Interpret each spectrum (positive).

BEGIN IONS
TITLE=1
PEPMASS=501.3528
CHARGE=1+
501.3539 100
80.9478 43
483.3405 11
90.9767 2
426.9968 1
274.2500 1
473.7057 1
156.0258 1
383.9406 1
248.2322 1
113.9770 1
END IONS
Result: No confident match or formula. Observed at 8.3 min.

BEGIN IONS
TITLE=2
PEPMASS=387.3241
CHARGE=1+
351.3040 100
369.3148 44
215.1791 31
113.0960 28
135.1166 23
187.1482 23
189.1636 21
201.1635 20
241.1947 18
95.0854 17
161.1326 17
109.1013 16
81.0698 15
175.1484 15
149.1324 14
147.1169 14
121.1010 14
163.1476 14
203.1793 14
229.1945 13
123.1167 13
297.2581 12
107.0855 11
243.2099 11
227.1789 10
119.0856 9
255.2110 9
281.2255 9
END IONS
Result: Composition C26H43O2+; not identified further. Class: Steroids and steroid derivatives. Observed at 8.1 min.
Candidates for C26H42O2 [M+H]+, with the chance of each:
  CC(=O)CCCC(C)C1CCC2C3CC=C4CC(O)CCC4(C)C3CCC12C: 0.08
  CCC(=O)CCC(C)C1CCC2C3CC=C4CC(O)CCC4(C)C3CCC12C: 0.06
  not listed: 0.86
Fragment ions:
  81.0698 C6H9+
  95.0854 C7H11+
  107.0855 C8H11+
  109.1013 C8H13+
  113.0960 C7H13O+
  119.0856 C9H11+
  121.1010 C9H13+
  123.1167 C9H15+
  135.1166 C10H15+
  147.1169 C11H15+
  149.1324 C11H17+
  161.1326 C12H17+
  163.1476 C12H19+
  175.1484 C13H19+
  187.1482 C14H19+
  189.1636 C14H21+ (loss of C12H22O2)
  201.1635 C15H21+ (loss of C11H22O2)
  203.1793 C15H23+ (loss of C11H20O2)
  215.1791 C16H23+ (loss of C10H20O2)
  227.1789 C17H23+ (loss of C9H20O2)
  229.1945 C17H25+ (loss of C9H18O2)
  241.1947 C18H25+ (loss of C8H18O2)
  243.2099 C18H27+ (loss of C8H16O2)
  255.2110 C19H27+ (loss of C7H16O2)
  297.2581 C22H33+ (loss of C4H10O2)
  351.3040 C26H39+ (loss of 2 H2O)
  369.3148 C26H41O+ (loss of H2O)

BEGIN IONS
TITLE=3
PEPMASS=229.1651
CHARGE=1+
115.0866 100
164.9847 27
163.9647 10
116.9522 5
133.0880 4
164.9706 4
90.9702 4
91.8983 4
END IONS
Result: Composition C10H21N4O2+; not identified further. Observed at 8.1 min.
Fragment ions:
  115.0866 C5H11N2O+ (loss of C5H10N2O)

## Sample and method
Sample origin: Panthera tigris
Acquired on: Q Exactive
Preparation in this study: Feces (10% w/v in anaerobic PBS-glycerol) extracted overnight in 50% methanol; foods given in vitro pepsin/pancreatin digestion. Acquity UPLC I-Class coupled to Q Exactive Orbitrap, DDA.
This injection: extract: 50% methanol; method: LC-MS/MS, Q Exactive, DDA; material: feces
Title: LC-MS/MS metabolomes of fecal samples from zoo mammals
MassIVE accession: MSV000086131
